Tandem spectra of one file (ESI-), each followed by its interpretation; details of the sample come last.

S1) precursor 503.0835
109.0296, 100 C6H5O2-;
135.0454, 55 C8H7O2-;
158.0376, 55 C10H6O2-•;
159.0454, 35 C10H7O2-;
173.0609, 37 C11H9O2-;
179.0351, 53 C9H7O4-;
191.0565, 51 C7H11O6-;
267.0664, 63 C16H11O4-;
283.0980, 43 C17H15O4-;
327.0876, 59 C18H15O6- loss of C5H4O7
Interpretation: Likely formula C23H20O13 ([M-H]-, ion C23H19O13-). Energy setting: 27.5.

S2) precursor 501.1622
59.0139, 94 C2H3O2-;
71.0139, 81 C3H3O2-;
73.0295, 22 C3H5O2-;
89.0245, 88 C3H5O3-;
99.0089, 21 C4H3O3-;
101.0245, 41 C4H5O3-;
113.0246, 23 C5H5O3-;
149.0458, 48 C5H9O5-;
179.1080, 97 C11H15O2-;
223.0978, 100 C12H15O4-
Interpretation: Likely formula C22H30O13 ([M-H]-, ion C22H29O13-). Energy setting: 27.5.

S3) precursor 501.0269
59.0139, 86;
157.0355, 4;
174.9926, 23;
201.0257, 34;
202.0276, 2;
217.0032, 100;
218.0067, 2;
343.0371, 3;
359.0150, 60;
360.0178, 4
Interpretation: Not annotated. Energy setting: 27.5.

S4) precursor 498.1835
59.0139, 54 C2H3O2-;
71.0139, 100 C3H3O2-;
89.0247, 37 C3H5O3-;
101.0245, 31 C4H5O3-;
113.0247, 22 C5H5O3-;
147.0666, 23 C6H11O4-;
201.0771, 24 C9H13O5-;
395.1564, 100 C16H27O11- loss of C3H5NO3;
423.1510, 52 C17H27O12- loss of C2H5NO2;
455.1762, 21 C18H31O13- loss of HNCO
Interpretation: Ion formula probably C19H32NO14-. Energy setting: 27.5.
Structure candidates for C19H33NO14 [M-H]-, most likely first: alpha-Arap-(1->3)-[alpha-Fucp-(1->4)]-GlcpNAc, CC(=O)NC1C(O)OC(CO)C(OC2OC(C)C(O)C(O)C2O)C1OC1OCC(O)C(O)C1O, p=14% | alpha-Fucp-(1->2)-Arap-(1->3)-GlcpNAc, CC(=O)NC1C(O)OC(CO)C(O)C1OC1OCC(O)C(O)C1OC1OC(C)C(O)C(O)C1O, p=12% | something else, p=74%

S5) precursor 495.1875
81.0346, 6 C5H5O-;
99.0453, 10 C5H7O2-;
166.0272, 9;
179.0351, 8 C9H7O4-;
205.1235, 16 C13H17O2-;
247.1343, 10 C15H19O3-;
291.1240, 29 C16H19O5-;
333.1346, 100 C18H21O6- loss of C6H10O5;
357.1353, 5 C20H21O6- loss of C4H10O5;
495.1878, 32 C24H31O11- (precursor)
Interpretation: Likely formula C24H32O11 ([M-H]-, ion C24H31O11-). Class: Organooxygen compounds. Energy setting: 27.5.

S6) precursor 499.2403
59.0139, 58 C2H3O2-;
71.0139, 45 C3H3O2-;
73.0296, 17 C3H5O2-;
85.0297, 18 C4H5O2-;
89.0246, 35 C3H5O3-;
101.0245, 31 C4H5O3-;
113.0246, 16 C5H5O3-;
191.0565, 48 C7H11O6-;
307.1762, 14 C14H27O7- loss of C7H12O6;
439.2188, 100 C19H35O11- loss of C2H4O2
Interpretation: Composition C21H39O13-; not identified further. Class: Fatty Acyls. Energy setting: 27.5.

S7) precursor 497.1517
59.0138, 29 C2H3O2-;
71.0140, 31 C3H3O2-;
85.0296, 13 C4H5O2-;
89.0246, 16 C3H5O3-;
93.0348, 37 C6H5O-;
113.0246, 19 C5H5O3-;
131.0352, 16 C5H7O4-;
137.0247, 100 C7H5O3-;
299.0777, 44 C13H15O8- loss of C6H14O7;
437.1306, 34 C17H25O13- loss of C2H4O2
Interpretation: Ion formula probably C19H29O15-. Energy setting: 27.5.

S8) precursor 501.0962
59.0139, 14 C2H3O2-;
109.0296, 18 C6H5O2-;
123.0453, 20 C7H7O2-;
151.0404, 18 C8H7O3-;
177.0193, 30 C9H5O4-;
189.0192, 29;
217.0145, 21;
219.0303, 12 C11H7O5-;
341.0667, 100 C18H13O7- loss of C7H9ClO2;
465.1197, 76 C25H21O9- loss of HCl
Interpretation: Likely formula C25H22O9 ([M+Cl]-, ion C25H22ClO9-). Energy setting: 27.5.

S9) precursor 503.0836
59.0139, 23 C2H3O2-;
87.0088, 23 C3H3O3-;
109.0296, 100 C6H5O2-;
146.0376, 36 C9H6O2-•;
158.0375, 59 C10H6O2-•;
159.0454, 45 C10H7O2-;
173.0607, 38 C11H9O2-;
267.0664, 77 C16H11O4-;
283.0978, 48 C17H15O4-;
327.0877, 72 C18H15O6- loss of C5H4O7
Interpretation: Composition C23H19O13-; not identified further. Energy setting: 27.5.

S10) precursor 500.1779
59.0139, 86 C2H3O2-;
71.0139, 34 C3H3O2-;
73.0296, 17 C3H5O2-;
89.0244, 25 C3H5O3-;
101.0246, 35 C4H5O3-;
103.0403, 31 C4H7O3-;
125.0247, 34 C6H5O3-;
132.0457, 100;
163.0613, 38 C6H11O5-;
307.1040, 39 C12H19O9- loss of C10H11NO3
Interpretation: Level 3: related to the [M+CH3COO]- ion of amygdalin, N#CC(OC1OC(COC2OC(CO)C(O)C(O)C2O)C(O)C(O)C1O)c1ccccc1, with -O (-15.9949 Da). 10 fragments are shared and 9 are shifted. Likely C20H27NO10, observed as [M+CH3COO]-. Treat the relationship as a lead only. Energy setting: 27.5.

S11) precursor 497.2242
59.0138, 66 C2H3O2-;
71.0139, 50 C3H3O2-;
89.0245, 42 C3H5O3-;
101.0245, 34 C4H5O3-;
131.0352, 19 C5H7O4-;
135.0454, 21 C8H7O2-;
149.0457, 26 C5H9O5-;
305.1601, 19 C14H25O7- loss of C7H12O6;
372.0939, 21;
437.2028, 100 C19H33O11- loss of C2H4O2
Interpretation: Composition C21H37O13-; not identified further. Energy setting: 27.5.

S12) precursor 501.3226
61.9882, 2;
70.9513, 1;
243.0659, 2;
425.3062, 7 C28H41O3- loss of C2H4O3;
427.3215, 18 C28H43O3- loss of C2H2O3;
440.9731, 1;
441.1239, 5;
471.3118, 77 C29H43O5- loss of CH2O;
472.3143, 6;
501.3229, 100 C30H45O6- (precursor)
Interpretation: Composition C30H45O6-; not identified further. Energy setting: 27.5.

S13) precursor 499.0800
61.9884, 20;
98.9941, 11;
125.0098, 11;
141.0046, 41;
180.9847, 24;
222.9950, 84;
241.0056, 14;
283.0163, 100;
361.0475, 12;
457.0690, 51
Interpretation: No annotation. Energy setting: 27.5.

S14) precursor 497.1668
59.0139, 18 C2H3O2-;
61.9883, 2;
135.0455, 2;
190.0509, 4;
191.0354, 3;
201.0195, 94;
202.0224, 3;
260.0690, 14 C14H12O5-•;
275.0927, 100 C15H15O5-;
276.0964, 4
Interpretation: Composition C23H29O12-; not identified further. Energy setting: 27.5.

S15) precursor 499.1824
59.0139, 68 C2H3O2-;
71.0139, 61 C3H3O2-;
85.0295, 29 C4H5O2-;
89.0245, 32 C3H5O3-;
101.0246, 25 C4H5O3-;
113.0246, 61 C5H5O3-;
275.0772, 91 C11H15O8-;
293.0880, 100 C11H17O9-;
455.1921, 35 C22H31O10- loss of CO2;
499.1823, 40 C23H31O12- (precursor)
Interpretation: Composition C23H31O12-; not identified further. Energy setting: 27.5.

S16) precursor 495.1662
225.0558, 9 C14H9O3-;
241.0503, 12 C14H9O4-;
253.0509, 16 C15H9O4-;
256.0741, 9;
271.0614, 11 C15H11O5-;
417.0980, 25 C24H17O7- loss of C3H10O2;
432.1214, 33 C25H20O7-•;
435.1456, 36 C25H23O7- loss of C2H4O2;
447.1452, 100 C26H23O7- loss of CH4O2;
465.1565, 32 C26H25O8- loss of CH2O
Interpretation: Composition C27H27O9-; not identified further. Energy setting: 27.5.

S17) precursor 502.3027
59.0138, 7 C2H3O2-;
61.9883, 9;
84.0456, 4 C4H6NO-;
102.0561, 16 C4H8NO2-;
128.0355, 35 C5H6NO3-;
146.0461, 4 C5H8NO4-;
373.2596, 44 C20H37O6- loss of C5H7NO3;
458.3122, 8 C24H44NO7- loss of CO2;
484.2934, 5 C25H42NO8- loss of H2O;
502.3028, 100 C25H44NO9- (precursor)
Interpretation: Composition C25H44NO9-; not identified further. Energy setting: 27.5.

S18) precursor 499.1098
59.0139, 12 C2H3O2-;
71.0138, 13 C3H3O2-;
149.0610, 100 C9H9O2-;
175.0401, 19 C10H7O3-;
193.0509, 14 C10H9O4-;
219.0300, 37 C11H7O5-;
237.0406, 52 C11H9O6-;
275.0794, 11;
319.0462, 12 C15H11O8- loss of C6H12O6;
337.0569, 48 C15H13O9- loss of C6H10O5
Interpretation: Likely formula C21H24O14 ([M-H]-, ion C21H23O14-). Energy setting: 27.5.

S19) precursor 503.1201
59.0139, 51 C2H3O2-;
71.0139, 29 C3H3O2-;
85.0296, 13 C4H5O2-;
89.0245, 21 C3H5O3-;
101.0244, 16 C4H5O3-;
123.0455, 15 C7H7O2-;
125.0247, 19 C6H5O3-;
135.0455, 33 C8H7O2-;
168.0066, 13 C7H4O5-•;
191.0563, 100 C7H11O6-
Interpretation: Likely formula C24H24O12 ([M-H]-, ion C24H23O12-). Energy setting: 27.5.

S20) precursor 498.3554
73.0408, 17 C2H5N2O-;
74.0248, 40 C2H4NO2-;
143.1191, 21 C7H15N2O-;
169.0986, 7 C8H13N2O2-;
200.1404, 39 C9H18N3O2-;
226.2175, 36 C14H28NO-;
283.2393, 19 C16H31N2O2-;
454.3288, 100 C24H44N3O5- loss of C2H4O;
455.3313, 7;
498.3545, 39 C26H48N3O6- (precursor)
Interpretation: Likely formula C26H49N3O6 ([M-H]-, ion C26H48N3O6-). Energy setting: 27.5.

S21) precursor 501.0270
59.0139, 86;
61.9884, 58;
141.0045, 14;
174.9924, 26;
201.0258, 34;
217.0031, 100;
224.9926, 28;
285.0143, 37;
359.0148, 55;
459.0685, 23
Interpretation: No annotation. Energy setting: 27.5.

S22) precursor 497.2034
136.0167, 22 C7H4O3-•;
137.0246, 18 C7H5O3-;
161.0245, 14 C9H5O3-;
177.0195, 15 C9H5O4-;
215.0714, 17 C13H11O3-;
275.1292, 21 C16H19O4-;
276.1366, 19 C16H20O4-•;
319.1188, 51 C17H19O6- loss of C7H14O5;
482.1800, 21 C23H30O11-•;
497.2036, 100 C24H33O11- (precursor)
Interpretation: Ion formula probably C24H33O11-. Energy setting: 27.5.

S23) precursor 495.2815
59.0138, 51 C2H3O2-;
71.0139, 48 C3H3O2-;
73.0295, 28 C3H5O2-;
85.0295, 28 C4H5O2-;
89.0245, 14 C3H5O3-;
101.0245, 50 C4H5O3-;
113.0246, 19 C5H5O3-;
161.0458, 13 C6H9O5-;
363.2391, 72 C18H35O7- loss of C5H8O4;
495.2829, 100 C23H43O11- (precursor)
Interpretation: Likely formula C23H44O11 ([M-H]-, ion C23H43O11-). Class: Fatty Acyls. Energy setting: 27.5.

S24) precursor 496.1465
57.0345, 11 C3H5O-;
61.9883, 9;
131.0378, 15 C8H5NO-•;
148.0405, 7 C8H6NO2-;
189.0432, 12 C10H7NO3-•;
190.0511, 100 C10H8NO3-;
352.1038, 17 C16H18NO8- loss of C6H8O4;
394.1143, 20 C18H20NO9- loss of C4H6O3;
434.1458, 8 C21H24NO9- loss of CH2O3;
496.1463, 4 C22H26NO12- (precursor)
Interpretation: Formula only (level 4): C22H27NO12, [M-H]-. Energy setting: 27.5.

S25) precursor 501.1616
59.0138, 7 C2H3O2-;
123.0453, 40 C7H7O2-;
136.0168, 7;
151.0401, 8 C8H7O3-;
167.0350, 100 C8H7O4-;
181.0507, 31 C9H9O4-;
191.0350, 27 C10H7O4-;
209.0454, 8 C10H9O5-;
357.1345, 6 C20H21O6- loss of C2H8O7;
371.0989, 6 C16H19O10- loss of C6H10O3
Interpretation: Composition C22H29O13-; not identified further. Energy setting: 27.5.

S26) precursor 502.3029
59.0139, 44 C2H3O2-;
71.0139, 11 C3H3O2-;
89.0245, 7 C3H5O3-;
101.0244, 7 C4H5O3-;
102.0561, 18 C4H8NO2-;
128.0355, 35 C5H6NO3-;
371.2437, 9 C20H35O6- loss of C5H9NO3;
373.2597, 49 C20H37O6- loss of C5H7NO3;
458.3139, 7 C24H44NO7- loss of CO2;
502.3031, 100 C25H44NO9- (precursor)
Interpretation: Composition C25H44NO9-; not identified further. Energy setting: 27.5.

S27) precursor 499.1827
57.0345, 90 C3H5O-;
59.0139, 10 C2H3O2-;
71.0140, 3;
99.0453, 47 C5H7O2-;
101.0245, 14 C4H5O3-;
125.0246, 12 C6H5O3-;
135.0456, 8 C8H7O2-;
163.0403, 75 C9H7O3-;
178.0638, 73 C10H10O3-•;
193.0872, 100 C11H13O3-
Interpretation: Likely formula C23H32O12 ([M-H]-, ion C23H31O12-). Energy setting: 27.5.
Structure candidates for C23H32O12 [M-H]-, most likely first: C=CCc1cc(OC)c(OC2OC(COC(=O)CC(C)(O)CC(=O)O)C(O)C(O)C2O)c(OC)c1 (in silico), p=14% | something else, p=86%

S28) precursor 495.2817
59.0139, 45 C2H3O2-;
71.0139, 46 C3H3O2-;
73.0295, 28 C3H5O2-;
83.0139, 11 C4H3O2-;
85.0296, 25 C4H5O2-;
89.0245, 14 C3H5O3-;
101.0245, 46 C4H5O3-;
113.0247, 19 C5H5O3-;
363.2390, 67 C18H35O7- loss of C5H8O4;
495.2813, 100 C23H43O11- (precursor)
Interpretation: Likely formula C23H44O11 ([M-H]-, ion C23H43O11-). Class: Fatty Acyls. Energy setting: 27.5.

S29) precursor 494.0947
61.9883, 100;
227.0353, 5 C13H7O4-;
255.0302, 7;
256.0371, 1;
284.0329, 10;
285.0406, 11 C15H9O6-;
431.0986, 16;
432.1028, 1
Interpretation: Formula only (level 4): ion C21H20NO13-; adduct uncertain. Energy setting: 27.5.

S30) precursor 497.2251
59.0139, 94 C2H3O2-;
71.0139, 61 C3H3O2-;
89.0245, 47 C3H5O3-;
101.0246, 39 C4H5O3-;
113.0250, 20 C5H5O3-;
166.0512, 46;
210.0411, 36;
305.1616, 27 C14H25O7- loss of C7H12O6;
372.0939, 50;
437.2029, 100 C19H33O11- loss of C2H4O2
Interpretation: Composition C21H37O13-; not identified further. Energy setting: 27.5.

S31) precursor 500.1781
59.0138, 84 C2H3O2-;
71.0139, 40 C3H3O2-;
73.0296, 20 C3H5O2-;
89.0245, 27 C3H5O3-;
101.0245, 33 C4H5O3-;
103.0402, 29 C4H7O3-;
125.0246, 29 C6H5O3-;
132.0457, 100 C8H6NO-;
163.0615, 29 C6H11O5-;
307.1042, 33 C12H19O9- loss of C10H11NO3
Interpretation: Likely formula C20H27NO10 ([M+CH3COO]-, ion C22H30NO12-). Energy setting: 27.5.

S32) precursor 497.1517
59.0138, 29 C2H3O2-;
71.0140, 31 C3H3O2-;
85.0296, 13 C4H5O2-;
89.0246, 16 C3H5O3-;
93.0348, 37 C6H5O-;
113.0246, 19 C5H5O3-;
131.0352, 16 C5H7O4-;
137.0247, 100 C7H5O3-;
299.0777, 44 C13H15O8- loss of C6H14O7;
437.1306, 34 C17H25O13- loss of C2H4O2
Interpretation: Ion formula probably C19H29O15-. Energy setting: 27.5.

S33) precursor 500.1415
59.0138, 20 C2H3O2-;
71.0139, 17 C3H3O2-;
89.0245, 19 C3H5O3-;
118.0300, 24 C7H4NO-;
144.0456, 94 C9H6NO-;
146.0249, 100;
216.0667, 27 C12H10NO3-;
293.0881, 23 C11H17O9-;
440.1202, 59 C19H22NO11- loss of C2H4O2;
500.1413, 33 C21H26NO13- (precursor)
Interpretation: Composition C21H26NO13-; not identified further. Energy setting: 27.5.

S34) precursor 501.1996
59.0139, 72 C2H3O2-;
61.9883, 10;
71.0139, 18 C3H3O2-;
89.0246, 16 C3H5O3-;
101.0246, 11 C4H5O3-;
113.0247, 12 C5H5O3-;
131.0352, 10 C5H7O4-;
207.1028, 12 C12H15O3-;
387.1664, 100 C18H27O9- loss of C5H6O3;
501.1977, 19 C23H33O12- (precursor)
Interpretation: Composition C23H33O12-; not identified further. Energy setting: 27.5.

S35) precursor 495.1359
59.0138, 3;
72.9932, 3;
75.0089, 6 C2H3O3-;
105.0194, 100 C3H5O4-;
106.0227, 1
Interpretation: Level 4: C19H27O15-. Energy setting: 27.5.

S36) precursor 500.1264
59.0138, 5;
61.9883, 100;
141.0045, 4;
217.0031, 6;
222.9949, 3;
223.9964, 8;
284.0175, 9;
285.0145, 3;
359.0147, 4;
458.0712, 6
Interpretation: Unassigned. Energy setting: 27.5.

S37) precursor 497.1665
61.9883, 16;
108.0218, 45 C6H4O2-•;
109.0297, 30 C6H5O2-;
152.0117, 58 C7H4O4-•;
153.0195, 23 C7H5O4-;
155.1078, 17 C9H15O2-;
167.0352, 9 C8H7O4-;
199.0980, 5 C10H15O4-;
273.0770, 12 C15H13O5-;
497.1667, 100 C23H29O12- (precursor)
Interpretation: Composition C23H29O12-; not identified further. Energy setting: 27.5.

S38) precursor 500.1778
59.0139, 67 C2H3O2-;
71.0139, 40 C3H3O2-;
89.0245, 39 C3H5O3-;
123.0454, 100 C7H7O2-;
125.0246, 23 C6H5O3-;
148.0537, 19 C9H8O2-•;
191.0565, 19 C7H11O6-;
225.1134, 23 C12H17O4-;
233.0666, 14 C9H13O7-;
293.0887, 32 C11H17O9-
Interpretation: Ion formula probably C22H30NO12-. Energy setting: 27.5.

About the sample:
Study organism: Clematis chinensis
Instrument: Q Exactive
Project: Reference metabolome of Clematis chinensis, several tissues, redundant spectra removed
